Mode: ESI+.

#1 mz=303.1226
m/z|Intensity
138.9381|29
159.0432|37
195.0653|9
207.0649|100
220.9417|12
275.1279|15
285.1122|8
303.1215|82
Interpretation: The ion is C17H19O5+. Confidence 1.00. RT = 0.4 min.
Peak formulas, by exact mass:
159.0432 C10H7O2+ loss of C7H12O3
195.0653 C10H11O4+ loss of C7H8O
207.0649 C11H11O4+ loss of C6H8O
275.1279 C16H19O4+ loss of CO
285.1122 C17H17O4+ loss of H2O
303.1215 C17H19O5+ (precursor)

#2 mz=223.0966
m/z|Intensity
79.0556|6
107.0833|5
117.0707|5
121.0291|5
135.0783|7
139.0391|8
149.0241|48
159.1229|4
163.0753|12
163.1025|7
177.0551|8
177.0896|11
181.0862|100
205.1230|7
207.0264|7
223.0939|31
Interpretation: The ion is C12H15O4+. Confidence 1.00. RT = 0.5 min.
Structure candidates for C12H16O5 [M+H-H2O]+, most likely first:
CMPF, CCCc1oc(CCC(=O)O)c(C(=O)O)c1C: 0.30
not listed: 0.70
Peak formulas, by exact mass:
117.0707 C9H9+ loss of C3H6O4
121.0291 C7H5O2+ loss of C5H10O2
139.0391 C7H7O3+ loss of C5H8O
149.0241 C8H5O3+ loss of C4H10O
163.0753 C10H11O2+ loss of C2H4O2
177.0551 C10H9O3+ loss of C2H6O
181.0862 C10H13O3+ loss of C2H2O

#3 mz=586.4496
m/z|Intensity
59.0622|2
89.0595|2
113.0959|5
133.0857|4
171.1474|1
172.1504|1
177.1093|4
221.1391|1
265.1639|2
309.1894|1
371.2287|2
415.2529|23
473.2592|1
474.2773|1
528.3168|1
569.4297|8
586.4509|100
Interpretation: Likely formula C29H60O10 ([M+NH4]+, ion C29H64NO10+). Class: Organooxygen compounds. Confidence 0.93. RT = 1.3 min.
Structure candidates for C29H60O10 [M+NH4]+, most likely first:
CCCCCCCCCCCOCCOCCOCCOCCOCCOCCOCCOCCOCCO: 0.24
CCCCCCCCCC(C)OCCOCCOCCOCCOCCOCCOCCOCCOCCO (in silico): 0.05
not listed: 0.71
Peak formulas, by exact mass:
89.0595 C4H9O2+
113.0959 C7H13O+
133.0857 C6H13O3+
221.1391 C10H21O5+
265.1639 C12H25O6+
309.1894 C14H29O7+
371.2287 C16H35O9+
415.2529 C18H39O10+ loss of C11H25N
569.4297 C29H61O10+ loss of NH3
586.4509 C29H64NO10+ (precursor)

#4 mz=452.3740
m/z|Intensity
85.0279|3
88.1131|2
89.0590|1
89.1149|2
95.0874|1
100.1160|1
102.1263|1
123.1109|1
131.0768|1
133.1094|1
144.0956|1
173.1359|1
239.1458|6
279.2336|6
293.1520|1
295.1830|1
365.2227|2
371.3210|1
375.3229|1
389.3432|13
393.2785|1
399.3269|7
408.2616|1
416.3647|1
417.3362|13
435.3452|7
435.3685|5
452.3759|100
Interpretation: The ion is C27H50NO4+. Confidence 0.99. RT = 1.8 min.
Peak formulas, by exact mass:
85.0279 C4H5O2+
279.2336 C18H31O2+ loss of C9H19NO2
389.3432 C26H45O2+ loss of CH5NO2
399.3269 C27H43O2+ loss of 2 H2O + NH3
417.3362 C27H45O3+ loss of H2O + NH3
435.3452 C27H47O4+ loss of NH3
435.3685 C27H49NO3+•
452.3759 C27H50NO4+ (precursor)

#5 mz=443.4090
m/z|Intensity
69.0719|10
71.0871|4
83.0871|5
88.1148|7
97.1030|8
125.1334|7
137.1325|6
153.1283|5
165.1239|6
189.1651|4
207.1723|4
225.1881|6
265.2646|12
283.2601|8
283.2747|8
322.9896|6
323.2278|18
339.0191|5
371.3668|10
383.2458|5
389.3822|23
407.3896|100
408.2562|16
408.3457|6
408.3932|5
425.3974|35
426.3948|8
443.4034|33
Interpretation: The ion is C27H55O4+. Confidence 0.94. RT = 2.9 min.
Peak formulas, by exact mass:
125.1334 C9H17+
137.1325 C10H17+
153.1283 C10H17O+
189.1651 C14H21+
371.3668 C27H47+ loss of H8O4
407.3896 C27H51O2+ loss of 2 H2O
425.3974 C27H53O3+ loss of H2O

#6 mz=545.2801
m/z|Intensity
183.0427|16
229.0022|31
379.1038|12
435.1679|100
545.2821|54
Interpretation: Best formula C34H35F3N2O as [M+H]+; not identified further. RT = 3.0 min.
Peak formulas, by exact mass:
183.0427 C10H6F3+
379.1038 C22H14F3N2O+ loss of C12H22
435.1679 C26H22F3N2O+ loss of C8H14
545.2821 C34H36F3N2O+ (precursor)

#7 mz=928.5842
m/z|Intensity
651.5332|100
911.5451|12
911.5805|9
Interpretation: Likely formula C49H83O13P ([M+NH4]+, ion C49H87NO13P+). Confidence 0.98. RT = 5.9 min

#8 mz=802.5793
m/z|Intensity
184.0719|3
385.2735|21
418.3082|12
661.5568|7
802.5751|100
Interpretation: The ion is C47H81NO7P+. Class: Glycerophospholipids. Confidence 0.99. RT = 7.2 min.
Peak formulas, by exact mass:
184.0719 C9H12O4+•
661.5568 C45H73O3+ loss of C2H8NO4P
802.5751 C47H81NO7P+ (precursor)

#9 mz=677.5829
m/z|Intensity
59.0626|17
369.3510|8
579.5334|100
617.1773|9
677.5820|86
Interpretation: The ion is C41H77N2O5+. Another ion of the same compound would help confirm this. Confidence 0.95. RT = 7.7 min.
Peak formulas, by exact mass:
369.3510 C27H45+
579.5334 C37H71O4+ loss of C4H6N2O
677.5820 C41H77N2O5+ (precursor)

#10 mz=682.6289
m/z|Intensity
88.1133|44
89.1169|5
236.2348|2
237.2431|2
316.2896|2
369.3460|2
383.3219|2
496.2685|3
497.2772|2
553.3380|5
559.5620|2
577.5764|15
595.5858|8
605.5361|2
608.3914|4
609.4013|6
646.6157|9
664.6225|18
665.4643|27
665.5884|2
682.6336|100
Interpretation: Likely formula C42H83NO5 ([M+H]+, ion C42H84NO5+). Confidence 0.92. RT = 8.0 min.
Peak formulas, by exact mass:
88.1133 C5H14N+
646.6157 C42H80NO3+ loss of 2 H2O
664.6225 C42H82NO4+ loss of H2O
682.6336 C42H84NO5+ (precursor)

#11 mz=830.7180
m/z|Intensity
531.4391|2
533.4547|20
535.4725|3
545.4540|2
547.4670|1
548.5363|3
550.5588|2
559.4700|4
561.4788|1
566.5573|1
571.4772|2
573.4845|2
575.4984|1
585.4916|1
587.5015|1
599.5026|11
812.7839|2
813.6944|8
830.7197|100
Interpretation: Likely formula C52H92O6 ([M+NH4]+, ion C52H96NO6+). Class: Glycerolipids. Confidence 0.95. RT = 9.8 min.
Peak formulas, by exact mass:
531.4391 C34H59O4+
533.4547 C34H61O4+
535.4725 C34H63O4+
545.4540 C35H61O4+
550.5588 C36H72NO2+
559.4700 C36H63O4+
573.4845 C37H65O4+
585.4916 C38H65O4+
587.5015 C38H67O4+
599.5026 C39H67O4+
813.6944 C52H93O6+ loss of NH3
830.7197 C52H96NO6+ (precursor)

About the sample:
Source: Homo sapiens
Clinical group: scleroderma with PAH
Method: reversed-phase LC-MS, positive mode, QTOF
Material: plasma
Treatment: rest
Data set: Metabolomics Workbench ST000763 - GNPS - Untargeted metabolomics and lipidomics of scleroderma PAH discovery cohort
